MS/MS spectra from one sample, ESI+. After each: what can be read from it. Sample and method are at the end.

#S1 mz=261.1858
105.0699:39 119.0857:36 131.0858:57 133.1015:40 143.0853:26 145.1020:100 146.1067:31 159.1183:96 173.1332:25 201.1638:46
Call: Composition C17H25O2+; not identified further. Likely class: Prenol lipids. RT = 354 s.
Peak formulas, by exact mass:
- 173.1332 C13H17+ (C4H8O2 lost)
- 159.1183 C12H15+
- 145.1020 C11H13+
- 133.1015 C10H13+
- 131.0858 C10H11+
- 119.0857 C9H11+
- 105.0699 C8H9+

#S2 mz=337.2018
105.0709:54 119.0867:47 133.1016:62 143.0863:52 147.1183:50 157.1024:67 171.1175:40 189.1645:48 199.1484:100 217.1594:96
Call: Likely formula C19H28O5 ([M+H]+, ion C19H29O5+). RT = 362 s.
Peak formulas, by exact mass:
- 217.1594 C15H21O+
- 199.1484 C15H19+
- 189.1645 C14H21+
- 171.1175 C13H15+
- 157.1024 C12H13+
- 147.1183 C11H15+
- 143.0863 C11H11+
- 133.1016 C10H13+
- 119.0867 C9H11+
- 105.0709 C8H9+

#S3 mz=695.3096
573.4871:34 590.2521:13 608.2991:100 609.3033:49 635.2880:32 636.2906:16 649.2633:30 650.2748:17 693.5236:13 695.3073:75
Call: Unassigned. RT = 559 s

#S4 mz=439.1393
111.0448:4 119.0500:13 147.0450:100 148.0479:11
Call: Composition C24H23O8+; not identified further. Likely class: Cinnamic acids and derivatives. RT = 355 s.
Peak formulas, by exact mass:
- 147.0450 C9H7O2+
- 119.0500 C8H7O+

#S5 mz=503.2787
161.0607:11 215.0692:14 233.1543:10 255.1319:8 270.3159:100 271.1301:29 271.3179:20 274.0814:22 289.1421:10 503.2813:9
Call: No confident match or formula. RT = 473 s

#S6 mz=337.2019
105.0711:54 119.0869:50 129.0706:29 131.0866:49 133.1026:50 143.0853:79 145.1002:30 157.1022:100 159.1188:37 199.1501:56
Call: Composition C19H29O5+; not identified further. RT = 358 s.
Peak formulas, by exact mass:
- 199.1501 C15H19+
- 159.1188 C12H15+
- 157.1022 C12H13+
- 133.1026 C10H13+
- 131.0866 C10H11+
- 129.0706 C10H9+
- 119.0869 C9H11+
- 105.0711 C8H9+

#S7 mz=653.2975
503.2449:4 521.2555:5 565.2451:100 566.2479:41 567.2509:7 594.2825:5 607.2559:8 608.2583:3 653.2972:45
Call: Unassigned. RT = 544 s

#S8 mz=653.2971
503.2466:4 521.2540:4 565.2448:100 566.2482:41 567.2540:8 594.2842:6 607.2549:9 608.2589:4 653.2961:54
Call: No annotation. RT = 543 s

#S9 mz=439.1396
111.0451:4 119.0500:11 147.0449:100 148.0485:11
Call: Composition C24H23O8+; not identified further. Likely class: Cinnamic acids and derivatives. RT = 366 s.
Peak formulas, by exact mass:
- 147.0449 C9H7O2+
- 119.0500 C8H7O+

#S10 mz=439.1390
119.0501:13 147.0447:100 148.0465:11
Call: Composition C24H23O8+; not identified further. Likely class: Cinnamic acids and derivatives. RT = 357 s.
Peak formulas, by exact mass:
- 147.0447 C9H7O2+
- 119.0501 C8H7O+

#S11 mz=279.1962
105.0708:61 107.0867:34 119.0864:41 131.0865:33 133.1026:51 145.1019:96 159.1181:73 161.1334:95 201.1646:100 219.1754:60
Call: Composition C17H27O3+; not identified further. RT = 363 s.
Peak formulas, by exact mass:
- 219.1754 C15H23O+ (C2H4O2 lost)
- 201.1646 C15H21+ (C2H6O3 lost)
- 161.1334 C12H17+
- 159.1181 C12H15+
- 145.1019 C11H13+
- 133.1026 C10H13+
- 131.0865 C10H11+
- 119.0864 C9H11+
- 107.0867 C8H11+
- 105.0708 C8H9+

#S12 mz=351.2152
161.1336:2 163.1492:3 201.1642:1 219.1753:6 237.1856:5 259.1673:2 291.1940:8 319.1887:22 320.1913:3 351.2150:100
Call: Likely formula C18H32O5 ([M+Na]+, ion C18H32NaO5+). RT = 383 s.
Peak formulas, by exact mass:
- 351.2150 C18H32NaO5+ (precursor)
- 319.1887 C17H28NaO4+ (CH4O lost)
- 291.1940 C16H28NaO3+ (C2H4O2 lost)
- 259.1673 C15H24NaO2+ (C3H8O3 lost)
- 237.1856 C15H25O2+
- 219.1753 C15H23O+
- 201.1642 C15H21+
- 163.1492 C12H19+
- 161.1336 C12H17+

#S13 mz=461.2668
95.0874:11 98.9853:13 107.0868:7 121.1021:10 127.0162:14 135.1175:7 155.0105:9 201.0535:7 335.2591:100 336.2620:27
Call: Likely formula C23H41O7P ([M+H]+, ion C23H42O7P+). Likely class: Glycerophospholipids. RT = 422 s.
Peak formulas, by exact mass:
- 335.2591 C21H35O3+
- 201.0535 C5H14O6P+
- 155.0105 C3H8O5P+
- 135.1175 C10H15+
- 127.0162 C2H8O4P+
- 121.1021 C9H13+
- 107.0868 C8H11+
- 98.9853 H4O4P+
Possible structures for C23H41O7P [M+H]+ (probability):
- CCC=CCC=CCC=CCCCCCCCC(=O)OCC(O)COP(=O)(O)OCC: 0.44
- CCC=CCC=CCC=CCCCCCCCC(=O)OC(CO)COP(=O)(O)OCC (in silico): 0.04
- none of these: 0.52

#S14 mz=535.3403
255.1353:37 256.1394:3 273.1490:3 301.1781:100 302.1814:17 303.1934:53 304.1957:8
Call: Unassigned. RT = 401 s

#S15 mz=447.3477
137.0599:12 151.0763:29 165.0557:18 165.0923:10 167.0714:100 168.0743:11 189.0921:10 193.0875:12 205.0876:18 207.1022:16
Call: Composition C28H47O4+; not identified further. RT = 541 s.
Peak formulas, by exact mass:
- 207.1022 C12H15O3+
- 205.0876 C12H13O3+
- 193.0875 C11H13O3+
- 189.0921 C12H13O2+
- 167.0714 C9H11O3+
- 165.0923 C10H13O2+
- 165.0557 C9H9O3+
- 151.0763 C9H11O2+
- 137.0599 C8H9O2+

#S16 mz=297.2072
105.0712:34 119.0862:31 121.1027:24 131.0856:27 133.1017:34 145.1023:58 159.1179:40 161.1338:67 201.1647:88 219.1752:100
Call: Composition C17H29O4+; not identified further. RT = 383 s.
Peak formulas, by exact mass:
- 219.1752 C15H23O+ (C2H6O3 lost)
- 201.1647 C15H21+ (C2H8O4 lost)
- 161.1338 C12H17+
- 159.1179 C12H15+
- 145.1023 C11H13+
- 133.1017 C10H13+
- 131.0856 C10H11+
- 121.1027 C9H13+
- 119.0862 C9H11+
- 105.0712 C8H9+

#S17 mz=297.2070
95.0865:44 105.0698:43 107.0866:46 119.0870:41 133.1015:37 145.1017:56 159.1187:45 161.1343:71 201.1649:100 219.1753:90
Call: Composition C17H29O4+; not identified further. RT = 385 s.
Peak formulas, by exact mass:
- 219.1753 C15H23O+ (C2H6O3 lost)
- 201.1649 C15H21+ (C2H8O4 lost)
- 161.1343 C12H17+
- 159.1187 C12H15+
- 145.1017 C11H13+
- 133.1015 C10H13+
- 119.0870 C9H11+
- 107.0866 C8H11+
- 105.0698 C8H9+
- 95.0865 C7H11+

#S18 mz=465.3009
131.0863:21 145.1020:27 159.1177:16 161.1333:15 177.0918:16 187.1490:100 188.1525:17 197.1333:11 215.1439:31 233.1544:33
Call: Composition C30H41O4+; not identified further. RT = 389 s.
Peak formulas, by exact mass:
- 233.1544 C15H21O2+
- 215.1439 C15H19O+
- 197.1333 C15H17+
- 187.1490 C14H19+
- 177.0918 C11H13O2+
- 161.1333 C12H17+
- 159.1177 C12H15+
- 145.1020 C11H13+
- 131.0863 C10H11+

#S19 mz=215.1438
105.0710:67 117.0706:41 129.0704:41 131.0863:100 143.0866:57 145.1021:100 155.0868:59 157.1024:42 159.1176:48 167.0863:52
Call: Composition C15H19O+; not identified further. RT = 390 s.
Peak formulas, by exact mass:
- 167.0863 C13H11+ (C2H8O lost)
- 159.1176 C12H15+ (C3H4O lost)
- 157.1024 C12H13+ (C3H6O lost)
- 155.0868 C12H11+ (C3H8O lost)
- 145.1021 C11H13+ (C4H6O lost)
- 143.0866 C11H11+ (C4H8O lost)
- 131.0863 C10H11+ (C5H8O lost)
- 129.0704 C10H9+ (C5H10O lost)
- 117.0706 C9H9+ (C6H10O lost)
- 105.0710 C8H9+

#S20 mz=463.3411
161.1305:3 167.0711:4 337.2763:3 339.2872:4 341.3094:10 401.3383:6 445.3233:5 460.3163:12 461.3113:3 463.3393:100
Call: No annotation. RT = 519 s

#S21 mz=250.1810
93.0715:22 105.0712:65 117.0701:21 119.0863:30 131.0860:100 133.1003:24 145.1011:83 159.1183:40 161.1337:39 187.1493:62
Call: Composition C15H24NO2+; not identified further. Likely class: Prenol lipids. RT = 396 s.
Peak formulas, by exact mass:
- 187.1493 C14H19+ (CH5NO2 lost)
- 161.1337 C12H17+ (C3H7NO2 lost)
- 159.1183 C12H15+ (C3H9NO2 lost)
- 145.1011 C11H13+
- 131.0860 C10H11+
- 119.0863 C9H11+
- 117.0701 C9H9+
- 105.0712 C8H9+

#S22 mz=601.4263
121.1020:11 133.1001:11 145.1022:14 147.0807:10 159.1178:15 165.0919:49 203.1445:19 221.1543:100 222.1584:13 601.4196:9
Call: Composition C40H57O4+; not identified further. Likely class: Prenol lipids. RT = 546 s.
Peak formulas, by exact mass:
- 221.1543 C14H21O2+
- 203.1445 C14H19O+
- 165.0919 C10H13O2+
- 159.1178 C12H15+
- 147.0807 C10H11O+
- 145.1022 C11H13+
- 121.1020 C9H13+

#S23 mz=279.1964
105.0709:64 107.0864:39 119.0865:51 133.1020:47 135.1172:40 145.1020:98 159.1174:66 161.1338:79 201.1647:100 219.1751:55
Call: Composition C17H27O3+; not identified further. RT = 365 s.
Peak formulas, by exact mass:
- 219.1751 C15H23O+ (C2H4O2 lost)
- 201.1647 C15H21+ (C2H6O3 lost)
- 161.1338 C12H17+
- 159.1174 C12H15+
- 145.1020 C11H13+
- 135.1172 C10H15+
- 133.1020 C10H13+
- 119.0865 C9H11+
- 107.0864 C8H11+
- 105.0709 C8H9+

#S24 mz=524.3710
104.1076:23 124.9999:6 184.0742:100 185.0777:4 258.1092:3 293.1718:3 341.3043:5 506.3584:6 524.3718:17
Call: LPC 18:0, C26H54NO7P, [M+H]+; lysophosphatidylcholine by its class-specific fragments. RT = 461 s.
Peak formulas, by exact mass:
- 524.3718 C26H55NO7P+ (precursor)
- 184.0742 C5H15NO4P+
- 124.9999 C2H6O4P+
- 104.1076 C5H14NO+

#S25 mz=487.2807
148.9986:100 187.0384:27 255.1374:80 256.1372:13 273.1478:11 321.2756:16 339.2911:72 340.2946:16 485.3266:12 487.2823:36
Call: Composition C23H45NaO7P+; not identified further. Likely class: Glycerophospholipids. RT = 476 s.
Peak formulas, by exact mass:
- 487.2823 C23H45NaO7P+ (precursor)
- 339.2911 C21H39O3+
- 273.1478 C10H26O6P+
- 148.9986 C2H7NaO4P+

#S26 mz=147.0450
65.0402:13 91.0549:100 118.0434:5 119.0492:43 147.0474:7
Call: Composition C9H7O2+; not identified further. RT = 368 s.
Peak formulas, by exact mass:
- 119.0492 C8H7O+ (CO lost)
- 91.0549 C7H7+ (C2O2 lost)

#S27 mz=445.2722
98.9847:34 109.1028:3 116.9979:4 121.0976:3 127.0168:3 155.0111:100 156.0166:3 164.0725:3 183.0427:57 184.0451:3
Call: Composition C23H42O6P+; not identified further. Another ion of the same compound would help confirm this. RT = 445 s.
Peak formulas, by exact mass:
- 183.0427 C5H12O5P+
- 155.0111 C3H8O5P+
- 98.9847 H4O4P+

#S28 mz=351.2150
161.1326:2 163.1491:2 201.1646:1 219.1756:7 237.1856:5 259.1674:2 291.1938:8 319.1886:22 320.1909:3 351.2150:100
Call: Likely formula C18H32O5 ([M+Na]+, ion C18H32NaO5+). RT = 384 s.
Peak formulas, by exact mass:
- 351.2150 C18H32NaO5+ (precursor)
- 319.1886 C17H28NaO4+ (CH4O lost)
- 291.1938 C16H28NaO3+ (C2H4O2 lost)
- 259.1674 C15H24NaO2+ (C3H8O3 lost)
- 237.1856 C15H25O2+
- 219.1756 C15H23O+
- 201.1646 C15H21+
- 163.1491 C12H19+
- 161.1326 C12H17+

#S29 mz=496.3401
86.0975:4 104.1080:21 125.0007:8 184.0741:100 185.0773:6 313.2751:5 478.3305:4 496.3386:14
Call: Lipid: LPC 16:0 (C24H50NO7P, [M+H]+). Branching and the place of the chain on the backbone are not determined. RT = 423 s.
Peak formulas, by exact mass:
- 496.3386 C24H51NO7P+ (precursor)
- 313.2751 C19H37O3+
- 184.0741 C5H15NO4P+
- 125.0007 C2H6O4P+
- 104.1080 C5H14NO+

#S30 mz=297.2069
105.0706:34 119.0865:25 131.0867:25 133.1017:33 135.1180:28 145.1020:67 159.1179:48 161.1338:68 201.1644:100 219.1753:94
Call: Composition C17H29O4+; not identified further. RT = 364 s.
Peak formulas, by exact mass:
- 219.1753 C15H23O+ (C2H6O3 lost)
- 201.1644 C15H21+ (C2H8O4 lost)
- 161.1338 C12H17+
- 159.1179 C12H15+
- 145.1020 C11H13+
- 135.1180 C10H15+
- 133.1017 C10H13+
- 131.0867 C10H11+
- 119.0865 C9H11+
- 105.0706 C8H9+

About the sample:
Source given for the study: food metagenome
Acquired on: maXis
Run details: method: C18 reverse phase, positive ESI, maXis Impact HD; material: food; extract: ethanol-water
Study: GFOP - Food - Plate1-26;28
Accession: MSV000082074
